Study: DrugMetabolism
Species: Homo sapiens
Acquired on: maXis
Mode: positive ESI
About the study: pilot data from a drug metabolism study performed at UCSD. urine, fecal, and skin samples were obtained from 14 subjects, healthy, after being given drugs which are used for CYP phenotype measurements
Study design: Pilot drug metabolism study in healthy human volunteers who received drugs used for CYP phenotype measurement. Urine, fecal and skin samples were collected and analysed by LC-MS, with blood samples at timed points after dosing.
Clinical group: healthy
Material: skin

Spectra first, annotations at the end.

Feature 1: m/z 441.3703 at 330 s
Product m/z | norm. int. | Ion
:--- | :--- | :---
439.4605 | 6 | 
439.3397 | 59 | 
425.3445 | 6 | 
424.3656 | 39 | 
423.3629 | 100 | C30H47O+ (H2O lost)
406.3521 | 17 | 
405.3528 | 60 | C30H45+ (2 H2O lost)
345.2833 | 11 | 
328.2729 | 6 | 
313.2504 | 6 | C22H33O+
269.2272 | 7 | C20H29+
249.1815 | 6 | C16H25O2+
235.1698 | 24 | C15H23O2+
233.1906 | 6 | C16H25O+
231.2092 | 15 | C17H27+
219.2101 | 7 | C16H27+
219.1738 | 14 | C15H23O+
217.1931 | 7 | C16H25+
217.1573 | 8 | C15H21O+
213.1671 | 7 | 
205.1965 | 11 | 
205.1565 | 6 | C14H21O+
201.1631 | 9 | C15H21+
191.1781 | 13 | C14H23+
189.1618 | 8 | C14H21+
179.1447 | 9 | 
175.1475 | 11 | C13H19+
161.1327 | 12 | C12H17+
159.1147 | 7 | C12H15+
149.1309 | 7 | C11H17+
147.1201 | 6 | 
135.1154 | 9 | C10H15+
133.0990 | 7 | C10H13+
121.0998 | 7 | C9H13+
109.0982 | 9 | 
95.0827 | 9 | 
Feature 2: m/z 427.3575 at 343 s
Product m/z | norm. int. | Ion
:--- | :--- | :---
427.3567 | 100 | C29H47O2+ (precursor)
425.4536 | 11 | 
425.3406 | 18 | 
425.2216 | 3 | 
411.3667 | 6 | 
409.3487 | 4 | C29H45O+ (H2O lost)
393.3534 | 5 | 
385.3392 | 3 | 
380.3828 | 3 | 
368.3392 | 2 | 
367.3423 | 7 | 
357.2821 | 2 | 
303.2379 | 4 | 
289.2157 | 5 | C19H29O2+
231.2099 | 6 | C17H27+
229.1938 | 3 | C17H25+
223.1655 | 6 | 
217.1948 | 3 | C16H25+
206.1928 | 5 | 
205.1949 | 31 | C15H25+
203.1805 | 5 | C15H23+
191.1806 | 6 | C14H23+
189.1613 | 4 | C14H21+
173.1239 | 3 | 
159.1168 | 3 | C12H15+
153.0904 | 3 | C9H13O2+
149.1335 | 3 | C11H17+
139.1434 | 3 | 
137.1304 | 3 | C10H17+
136.1171 | 4 | 
135.1165 | 6 | C10H15+
133.0858 | 3 | 
123.1151 | 6 | C9H15+
121.0955 | 3 | 
109.0974 | 6 | 
95.0825 | 6 | 
Feature 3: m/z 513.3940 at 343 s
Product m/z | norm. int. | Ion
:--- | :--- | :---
513.3923 | 100 | C33H53O4+ (precursor)
511.3978 | 42 | 
510.3828 | 8 | 
494.3753 | 6 | 
493.4405 | 7 | 
479.8172 | 6 | 
454.4198 | 7 | 
454.3775 | 11 | 
453.3778 | 56 | 
452.3349 | 6 | 
393.3510 | 24 | C29H45+
302.2211 | 5 | 
298.2380 | 5 | 
297.1619 | 5 | 
263.1966 | 50 | C17H27O2+
261.1845 | 19 | C17H25O2+
261.1446 | 5 | C16H21O3+
249.1846 | 9 | C16H25O2+
217.1917 | 7 | 
204.1807 | 15 | 
203.1781 | 89 | C15H23+
201.1641 | 8 | C15H21+
197.1969 | 5 | 
195.1092 | 5 | 
192.1849 | 9 | 
191.1814 | 36 | 
190.1653 | 11 | 
189.1638 | 41 | C14H21+
181.0822 | 5 | 
175.1510 | 7 | 
163.1493 | 5 | 
161.1297 | 6 | 
149.1282 | 7 | 
123.0377 | 5 | 
121.0992 | 6 | C9H13+
96.0870 | 6 | 
Feature 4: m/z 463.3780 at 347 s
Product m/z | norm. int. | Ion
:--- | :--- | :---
463.3812 | 15 | C29H51O4+ (precursor)
446.3803 | 13 | 
445.3683 | 24 | C29H49O3+ (H2O lost)
429.3650 | 10 | 
428.3637 | 29 | 
427.3577 | 100 | C29H47O2+ (2 H2O lost)
417.3671 | 5 | C28H49O2+ (CH2O2 lost)
410.3548 | 17 | 
409.3448 | 30 | C29H45O+ (3 H2O lost)
400.3637 | 20 | 
399.3625 | 46 | C28H47O+ (CH2O2 + H2O lost)
383.3648 | 10 | C28H47+ (CH4O4 lost)
382.3583 | 20 | 
381.3508 | 31 | C28H45+ (CH6O4 lost)
381.3002 | 5 | C23H41O4+ (C6H10 lost)
367.3331 | 6 | C27H43+ (C2H8O4 lost)
301.2189 | 4 | 
293.2334 | 6 | 
287.2019 | 15 | 
285.1823 | 6 | 
283.2367 | 7 | 
260.1319 | 5 | 
245.1423 | 5 | 
241.2022 | 7 | 
235.2423 | 9 | C17H31+
233.1535 | 11 | C15H21O2+
227.1767 | 6 | C17H23+
205.1270 | 5 | 
191.1047 | 6 | C12H15O2+
173.1301 | 5 | C13H17+
161.1280 | 5 | 
151.1472 | 5 | C11H19+
139.1516 | 5 | 
137.1336 | 6 | 
135.1101 | 5 | 
111.1151 | 4 | C8H15+
Feature 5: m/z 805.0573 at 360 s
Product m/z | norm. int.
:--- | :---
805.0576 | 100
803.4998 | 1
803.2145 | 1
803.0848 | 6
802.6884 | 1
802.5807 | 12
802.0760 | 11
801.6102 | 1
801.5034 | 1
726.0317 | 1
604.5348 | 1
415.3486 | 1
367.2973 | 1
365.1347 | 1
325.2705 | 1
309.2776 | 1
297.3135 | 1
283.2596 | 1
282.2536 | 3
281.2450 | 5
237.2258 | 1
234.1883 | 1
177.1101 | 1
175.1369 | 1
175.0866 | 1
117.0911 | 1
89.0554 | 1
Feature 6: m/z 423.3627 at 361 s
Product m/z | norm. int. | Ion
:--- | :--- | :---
423.3629 | 100 | C30H47O+ (precursor)
421.3663 | 4 | 
340.2687 | 5 | 
339.2679 | 24 | C24H35O+ (C6H12 lost)
328.2691 | 15 | 
327.2694 | 62 | C23H35O+ (C7H12 lost)
271.2421 | 8 | C20H31+
259.2033 | 6 | C18H27O+
245.2270 | 6 | C18H29+
245.1932 | 7 | 
233.1874 | 5 | C16H25O+
231.2117 | 8 | C17H27+
231.1721 | 6 | C16H23O+
219.1736 | 20 | C15H23O+
217.1959 | 13 | C16H25+
205.1956 | 8 | C15H25+
205.1576 | 8 | C14H21O+
203.1782 | 12 | C15H23+
191.1761 | 6 | 
189.1625 | 5 | C14H21+
180.9878 | 4 | 
177.1608 | 4 | 
177.1239 | 7 | 
175.1463 | 6 | C13H19+
161.1308 | 6 | C12H17+
159.1139 | 5 | 
149.1313 | 5 | C11H17+
147.1136 | 6 | 
137.1305 | 8 | C10H17+
135.1144 | 8 | 
133.0970 | 10 | 
123.1166 | 6 | C9H15+
121.0981 | 9 | 
119.0853 | 4 | C9H11+
109.0991 | 10 | C8H13+
95.0808 | 6 | 
Feature 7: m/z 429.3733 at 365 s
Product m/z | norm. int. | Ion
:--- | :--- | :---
429.3733 | 100 | C29H49O2+ (precursor)
427.3493 | 1 | 
413.3668 | 2 | 
412.3650 | 4 | 
411.3623 | 25 | C29H47O+ (H2O lost)
394.3585 | 2 | 
393.3465 | 4 | C29H45+ (2 H2O lost)
383.3684 | 4 | C28H47+ (CH2O2 lost)
353.3190 | 1 | C26H41+ (C3H8O2 lost)
295.2395 | 1 | 
271.2060 | 1 | C19H27O+
257.1851 | 1 | 
239.1710 | 1 | 
229.1575 | 2 | C16H21O+
227.1798 | 1 | C17H23+
215.1472 | 1 | 
213.1637 | 1 | C16H21+
201.1236 | 1 | 
197.1306 | 1 | C15H17+
193.1269 | 1 | 
185.1321 | 2 | C14H17+
177.1616 | 1 | C13H21+
175.1107 | 2 | C12H15O+
161.1312 | 2 | C12H17+
123.1152 | 1 | C9H15+
111.1145 | 2 | 
97.0956 | 2 | 
95.0811 | 2 | 
83.0793 | 1 | 
Feature 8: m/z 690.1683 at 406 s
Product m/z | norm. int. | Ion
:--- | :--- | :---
686.8011 | 12 | 
686.4890 | 17 | 
679.4548 | 30 | 
621.4172 | 14 | 
564.3822 | 16 | 
563.3834 | 14 | 
514.3602 | 13 | 
447.2974 | 15 | 
390.2591 | 11 | 
389.2694 | 14 | 
389.2516 | 13 | 
349.2530 | 15 | 
302.7122 | 11 | 
291.2197 | 29 | 
281.2523 | 13 | 
235.1648 | 13 | 
234.8358 | 13 | 
233.1749 | 43 | 
224.1688 | 14 | 
215.1455 | 25 | C12H20FO2+
215.1201 | 11 | 
204.1563 | 19 | 
196.1412 | 14 | 
195.8042 | 18 | 
195.1477 | 37 | 
186.1224 | 23 | 
175.1305 | 69 | 
166.1267 | 37 | 
159.1365 | 20 | C9H19O2+
137.1247 | 11 | 
137.1043 | 48 | 
117.0864 | 100 | 
115.0732 | 18 | 
108.0825 | 60 | C4H11FNO+
101.0931 | 21 | 
99.0791 | 27 | C6H11O+

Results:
1 (441.3703): C30H49O2+; most likely C30H48O2 as [M+H]+. No structure assigned.
2 (427.3575): Composition C29H47O2+; not identified further.
3 (513.3940): Composition C33H53O4+; not identified further. Likely class: Prenol lipids.
4 (463.3780): Best ion formula, uncertain: C29H51O4+.
5 (805.0573): No confident match or formula.
6 (423.3627): Best ion formula, uncertain: C30H47O+.
7 (429.3733): Composition C29H49O2+; not identified further.
8 (690.1683): Best formula C28H29FN7O11P as [M+H]+; not identified further.
